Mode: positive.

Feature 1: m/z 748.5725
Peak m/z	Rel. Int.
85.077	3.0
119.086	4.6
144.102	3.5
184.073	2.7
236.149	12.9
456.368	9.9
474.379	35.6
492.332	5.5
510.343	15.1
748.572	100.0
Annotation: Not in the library, but it fragments like DGTS 32:4 offset by +44.0262 = +C2H4O. So [M+H]+ of C44H77NO8. The link is tentative. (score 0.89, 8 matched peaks). Retention 493 s.
Peaks:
748.572 C44H78NO8+ (precursor)
510.343 C28H48NO7+
492.332 C28H46NO6+
474.379 C26H52NO6+
456.368 C26H50NO5+
236.149 C10H22NO5+
144.102 C7H14NO2+

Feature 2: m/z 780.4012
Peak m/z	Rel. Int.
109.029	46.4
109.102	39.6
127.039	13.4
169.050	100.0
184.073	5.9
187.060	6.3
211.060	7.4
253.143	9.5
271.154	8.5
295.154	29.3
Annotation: C36H62NO17+; most likely C36H58O17 as [M+NH4]+. No structure assigned. Retention 495 s.
Peaks:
295.154 C16H23O5+
271.154 C14H23O5+
253.143 C14H21O4+
211.060 C10H11O5+
187.060 C8H11O5+
169.050 C8H9O4+
127.039 C6H7O3+
109.102 C8H13+
109.029 C6H5O2+

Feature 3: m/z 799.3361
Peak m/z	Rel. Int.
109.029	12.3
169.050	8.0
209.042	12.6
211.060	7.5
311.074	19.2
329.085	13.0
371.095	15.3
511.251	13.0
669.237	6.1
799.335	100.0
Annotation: C36H56NaO18+; most likely C36H56O18 as [M+Na]+. No structure assigned. Retention 499 s.
Peaks:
799.335 C36H56NaO18+ (precursor)
669.237 C29H42NaO16+ loss of C7H14O2
511.251 C24H40NaO10+
371.095 C14H20NaO10+
329.085 C12H18NaO9+
311.074 C12H16NaO8+
211.060 C10H11O5+
209.042 C8H10NaO5+
169.050 C8H9O4+
109.029 C6H5O2+

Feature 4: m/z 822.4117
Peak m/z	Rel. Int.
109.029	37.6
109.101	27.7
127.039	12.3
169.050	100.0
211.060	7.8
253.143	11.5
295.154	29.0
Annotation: C38H64NO18+; most likely C38H60O18 as [M+NH4]+. No structure assigned. Retention 507 s.
Peaks:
295.154 C16H23O5+
253.143 C14H21O4+
211.060 C10H11O5+
169.050 C8H9O4+
127.039 C6H7O3+
109.101 C8H13+
109.029 C6H5O2+

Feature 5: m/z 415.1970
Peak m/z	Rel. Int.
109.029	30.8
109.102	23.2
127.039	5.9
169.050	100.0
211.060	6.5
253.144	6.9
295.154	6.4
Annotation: The ion is C20H31O9+. Retention 510 s.
Peaks:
295.154 C16H23O5+ loss of C4H8O4
253.144 C14H21O4+ loss of C6H10O5
211.060 C10H11O5+
169.050 C8H9O4+
127.039 C6H7O3+
109.102 C8H13+
109.029 C6H5O2+

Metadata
Organism listed for the study: Viridiplantae
Instrument: Orbitrap Fusion
Study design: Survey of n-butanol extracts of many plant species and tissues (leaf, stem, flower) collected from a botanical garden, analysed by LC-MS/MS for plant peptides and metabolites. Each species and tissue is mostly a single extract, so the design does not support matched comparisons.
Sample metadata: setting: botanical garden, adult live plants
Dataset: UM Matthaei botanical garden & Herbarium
Tags: Plant peptides
MassIVE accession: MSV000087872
